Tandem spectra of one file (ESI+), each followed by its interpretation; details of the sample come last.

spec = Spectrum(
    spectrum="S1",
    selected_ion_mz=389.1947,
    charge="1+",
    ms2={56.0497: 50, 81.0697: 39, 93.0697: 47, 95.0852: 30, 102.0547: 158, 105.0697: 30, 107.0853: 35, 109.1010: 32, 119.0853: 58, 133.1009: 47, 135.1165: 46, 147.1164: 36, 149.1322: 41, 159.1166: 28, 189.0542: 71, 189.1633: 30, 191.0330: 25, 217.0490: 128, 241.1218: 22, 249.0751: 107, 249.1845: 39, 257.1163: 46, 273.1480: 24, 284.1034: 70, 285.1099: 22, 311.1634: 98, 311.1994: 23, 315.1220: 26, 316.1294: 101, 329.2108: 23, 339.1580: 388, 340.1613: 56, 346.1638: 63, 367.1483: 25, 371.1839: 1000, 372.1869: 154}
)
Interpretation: Ion formula C22H29O6+; adduct and structure open. Eluted at 322 s.
Annotated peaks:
  93.0697: C7H9+
  119.0853: C9H11+
  135.1165: C10H15+
  149.1322: C11H17+
  189.0542: C11H9O3+
  217.0490: C12H9O4+
  249.0751: C13H13O5+
  257.1163: C16H17O3+
  311.1634: C20H23O3+
  316.1294: C18H20O5+•
  339.1580: C21H23O4+
  371.1839: C22H27O5+

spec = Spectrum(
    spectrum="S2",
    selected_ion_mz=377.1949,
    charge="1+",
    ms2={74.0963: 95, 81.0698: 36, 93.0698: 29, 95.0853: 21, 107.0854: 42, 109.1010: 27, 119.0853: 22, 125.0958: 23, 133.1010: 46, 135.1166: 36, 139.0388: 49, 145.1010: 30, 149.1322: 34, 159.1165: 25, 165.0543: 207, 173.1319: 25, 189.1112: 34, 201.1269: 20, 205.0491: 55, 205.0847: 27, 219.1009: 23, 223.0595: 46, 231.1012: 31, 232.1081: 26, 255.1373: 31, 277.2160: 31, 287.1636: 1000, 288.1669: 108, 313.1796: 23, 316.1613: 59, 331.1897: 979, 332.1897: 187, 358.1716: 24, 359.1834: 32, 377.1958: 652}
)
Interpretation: C21H29O6+; most likely C21H28O6 as [M+H]+. No structure assigned. Eluted at 323 s.
Annotated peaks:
  107.0854: C8H11+
  139.0388: C7H7O3+
  165.0543: C9H9O3+
  205.0491: C11H9O4+
  223.0595: C11H11O5+
  287.1636: C18H23O3+
  331.1897: C20H27O4+
  377.1958: precursor

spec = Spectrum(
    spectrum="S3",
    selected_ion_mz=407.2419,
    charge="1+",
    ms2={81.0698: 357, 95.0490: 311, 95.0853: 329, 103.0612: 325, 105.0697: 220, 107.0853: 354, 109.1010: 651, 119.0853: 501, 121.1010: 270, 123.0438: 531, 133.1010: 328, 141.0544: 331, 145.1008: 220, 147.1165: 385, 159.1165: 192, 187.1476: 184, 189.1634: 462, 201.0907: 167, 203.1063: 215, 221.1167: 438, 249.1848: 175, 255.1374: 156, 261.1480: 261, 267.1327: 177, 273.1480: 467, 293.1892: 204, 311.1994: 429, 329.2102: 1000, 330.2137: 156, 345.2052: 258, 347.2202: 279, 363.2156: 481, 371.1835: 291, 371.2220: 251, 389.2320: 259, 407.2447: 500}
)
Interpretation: C23H35O6+; most likely C23H34O6 as [M+H]+. No structure assigned. Eluted at 325 s.
Annotated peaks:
  81.0698: C6H9+
  95.0490: C6H7O+
  95.0853: C7H11+
  105.0697: C8H9+
  107.0853: C8H11+
  109.1010: C8H13+
  119.0853: C9H11+
  121.1010: C9H13+
  123.0438: C7H7O2+
  141.0544: C7H9O3+
  145.1008: C11H13+
  147.1165: C11H15+
  159.1165: C12H15+
  187.1476: C14H19+
  189.1634: C14H21+
  201.0907: C13H13O2+
  203.1063: C13H15O2+
  221.1167: C13H17O3+
  249.1848: C16H25O2+
  261.1480: C16H21O3+
  273.1480: C17H21O3+
  293.1892: C21H25O+
  311.1994: C21H27O2+
  329.2102: C21H29O3+
  345.2052: C21H29O4+
  347.2202: C21H31O4+
  363.2156: C21H31O5+
  371.2220: C23H31O4+
  389.2320: C23H33O5+
  407.2447: precursor

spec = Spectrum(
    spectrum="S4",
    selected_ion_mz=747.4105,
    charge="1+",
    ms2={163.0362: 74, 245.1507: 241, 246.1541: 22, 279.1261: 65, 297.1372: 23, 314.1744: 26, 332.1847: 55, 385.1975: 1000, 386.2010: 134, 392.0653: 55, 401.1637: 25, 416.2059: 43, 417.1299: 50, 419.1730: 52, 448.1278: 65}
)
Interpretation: Unknown. Eluted at 325 s.

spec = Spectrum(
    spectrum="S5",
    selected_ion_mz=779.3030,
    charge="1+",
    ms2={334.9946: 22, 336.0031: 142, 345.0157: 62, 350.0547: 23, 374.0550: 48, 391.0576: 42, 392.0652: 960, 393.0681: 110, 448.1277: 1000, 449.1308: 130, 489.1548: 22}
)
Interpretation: Not annotated. Eluted at 326 s.

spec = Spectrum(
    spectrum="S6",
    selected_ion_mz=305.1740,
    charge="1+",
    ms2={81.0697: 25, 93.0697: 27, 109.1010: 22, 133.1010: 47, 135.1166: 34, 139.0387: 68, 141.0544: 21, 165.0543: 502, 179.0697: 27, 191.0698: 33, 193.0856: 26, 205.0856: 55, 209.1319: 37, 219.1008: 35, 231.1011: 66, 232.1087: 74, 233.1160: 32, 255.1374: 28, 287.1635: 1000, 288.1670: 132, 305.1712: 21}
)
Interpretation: C18H25O4+; most likely C18H24O4 as [M+H]+. No structure assigned. Eluted at 327 s.
Annotated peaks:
  139.0387: C7H7O3+
  165.0543: C9H9O3+
  205.0856: C12H13O3+
  231.1011: C14H15O3+
  287.1635: C18H23O3+
  305.1712: precursor
Possible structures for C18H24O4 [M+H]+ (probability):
  solanapyrone E, COc1cc(C2C(C)C=CC3CCCCC32)oc(=O)c1CO: 0.06
  prosolanapyrone II, CC=CC=CCCCCC=Cc1cc(OC)c(CO)c(=O)o1: 0.06
  not listed: 0.88

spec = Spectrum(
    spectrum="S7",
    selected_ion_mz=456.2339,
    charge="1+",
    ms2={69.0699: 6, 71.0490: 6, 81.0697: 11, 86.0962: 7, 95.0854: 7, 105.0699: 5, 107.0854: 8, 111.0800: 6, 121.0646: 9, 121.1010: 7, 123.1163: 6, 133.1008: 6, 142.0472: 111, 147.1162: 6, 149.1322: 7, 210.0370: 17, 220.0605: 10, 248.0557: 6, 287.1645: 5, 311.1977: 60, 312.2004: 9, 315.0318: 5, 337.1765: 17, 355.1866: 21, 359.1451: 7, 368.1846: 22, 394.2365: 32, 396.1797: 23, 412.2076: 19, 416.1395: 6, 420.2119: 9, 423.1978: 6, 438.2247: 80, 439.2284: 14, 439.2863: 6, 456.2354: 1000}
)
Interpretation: C24H35NNaO6+; most likely C24H35NO6 as [M+Na]+. No structure assigned. Eluted at 328 s.
Annotated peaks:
  69.0699: C5H9+
  71.0490: C4H7O+
  81.0697: C6H9+
  86.0962: C5H12N+
  95.0854: C7H11+
  105.0699: C8H9+
  107.0854: C8H11+
  111.0800: C7H11O+
  121.0646: C8H9O+
  121.1010: C9H13+
  123.1163: C9H15+
  142.0472: C4H9NNaO3+
  147.1162: C11H15+
  149.1322: C11H17+
  210.0370: C7H9NNaO5+
  220.0605: C11H10NO4+
  248.0557: C12H10NO5+
  287.1645: C18H23O3+
  311.1977: C19H28NaO2+
  337.1765: C20H26NaO3+
  355.1866: C20H28NaO4+
  359.1451: C18H24NaO6+
  368.1846: C22H26NO4+
  412.2076: C22H31NNaO5+
  438.2247: C24H33NNaO5+
  456.2354: precursor

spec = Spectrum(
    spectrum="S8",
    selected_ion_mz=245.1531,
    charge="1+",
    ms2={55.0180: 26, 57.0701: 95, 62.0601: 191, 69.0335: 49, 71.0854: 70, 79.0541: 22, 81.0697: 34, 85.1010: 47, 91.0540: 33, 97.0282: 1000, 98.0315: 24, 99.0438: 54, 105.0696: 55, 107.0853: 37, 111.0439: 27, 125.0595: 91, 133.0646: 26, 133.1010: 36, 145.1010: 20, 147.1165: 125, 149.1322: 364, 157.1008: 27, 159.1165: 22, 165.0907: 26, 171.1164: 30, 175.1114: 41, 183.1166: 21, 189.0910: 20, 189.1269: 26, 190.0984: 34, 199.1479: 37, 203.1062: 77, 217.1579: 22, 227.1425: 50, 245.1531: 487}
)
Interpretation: Ion formula C16H21O2+; adduct and structure open. Eluted at 329 s.
Annotated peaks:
  57.0701: C4H9+
  69.0335: C4H5O+
  71.0854: C5H11+
  85.1010: C6H13+
  97.0282: C5H5O2+
  99.0438: C5H7O2+
  105.0696: C8H9+
  125.0595: C7H9O2+
  147.1165: C11H15+
  149.1322: C11H17+
  175.1114: C12H15O+
  203.1062: C13H15O2+
  227.1425: C16H19O+
  245.1531: precursor

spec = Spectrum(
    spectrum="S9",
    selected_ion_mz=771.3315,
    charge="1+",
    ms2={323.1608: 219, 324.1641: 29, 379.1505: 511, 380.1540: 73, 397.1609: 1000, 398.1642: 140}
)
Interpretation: Unassigned. Eluted at 329 s.

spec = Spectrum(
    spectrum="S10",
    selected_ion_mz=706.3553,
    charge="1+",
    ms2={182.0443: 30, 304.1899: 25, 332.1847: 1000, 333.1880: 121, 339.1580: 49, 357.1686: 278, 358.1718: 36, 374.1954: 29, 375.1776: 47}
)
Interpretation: Not annotated. Eluted at 330 s.

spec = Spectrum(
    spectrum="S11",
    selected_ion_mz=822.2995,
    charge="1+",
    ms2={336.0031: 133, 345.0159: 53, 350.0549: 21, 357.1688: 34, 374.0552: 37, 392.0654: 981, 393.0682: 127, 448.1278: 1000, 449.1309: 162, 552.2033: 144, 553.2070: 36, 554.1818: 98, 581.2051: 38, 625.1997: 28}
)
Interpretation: Unknown. Eluted at 330 s.

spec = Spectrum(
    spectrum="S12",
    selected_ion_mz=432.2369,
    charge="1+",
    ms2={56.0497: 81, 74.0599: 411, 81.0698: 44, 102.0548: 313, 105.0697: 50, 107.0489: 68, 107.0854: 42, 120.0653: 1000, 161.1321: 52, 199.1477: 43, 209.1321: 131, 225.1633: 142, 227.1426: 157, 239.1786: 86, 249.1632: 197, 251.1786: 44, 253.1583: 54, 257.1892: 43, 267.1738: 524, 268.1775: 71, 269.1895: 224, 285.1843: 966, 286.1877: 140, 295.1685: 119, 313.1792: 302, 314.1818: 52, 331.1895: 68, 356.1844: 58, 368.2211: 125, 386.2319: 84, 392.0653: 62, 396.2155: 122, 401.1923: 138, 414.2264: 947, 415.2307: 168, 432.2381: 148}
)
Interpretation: C24H34NO6+; most likely C24H33NO6 as [M+H]+. No structure assigned. Eluted at 330 s.
Annotated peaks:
  56.0497: C3H6N+
  74.0599: C3H8NO+
  81.0698: C6H9+
  102.0548: C4H8NO2+
  105.0697: C8H9+
  107.0489: C7H7O+
  107.0854: C8H11+
  120.0653: C4H10NO3+
  161.1321: C12H17+
  199.1477: C15H19+
  209.1321: C16H17+
  225.1633: C17H21+
  227.1426: C16H19O+
  239.1786: C18H23+
  249.1632: C19H21+
  251.1786: C19H23+
  253.1583: C18H21O+
  257.1892: C18H25O+
  267.1738: C19H23O+
  269.1895: C19H25O+
  285.1843: C19H25O2+
  295.1685: C20H23O2+
  313.1792: C20H25O3+
  331.1895: C20H27O4+
  356.1844: C21H26NO4+
  368.2211: C23H30NO3+
  386.2319: C23H32NO4+
  396.2155: C24H30NO4+
  414.2264: C24H32NO5+
  432.2381: precursor

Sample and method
Source: Alternaria
MS platform: Q Exactive
Preparation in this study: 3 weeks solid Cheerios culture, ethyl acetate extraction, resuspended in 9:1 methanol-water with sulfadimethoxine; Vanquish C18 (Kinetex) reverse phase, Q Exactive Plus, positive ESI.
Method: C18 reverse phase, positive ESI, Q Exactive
Time: 3 weeks
Extract: ethyl acetate
Material: fungal culture extract
Dataset: Chemical and Genetic Fungal Diversity
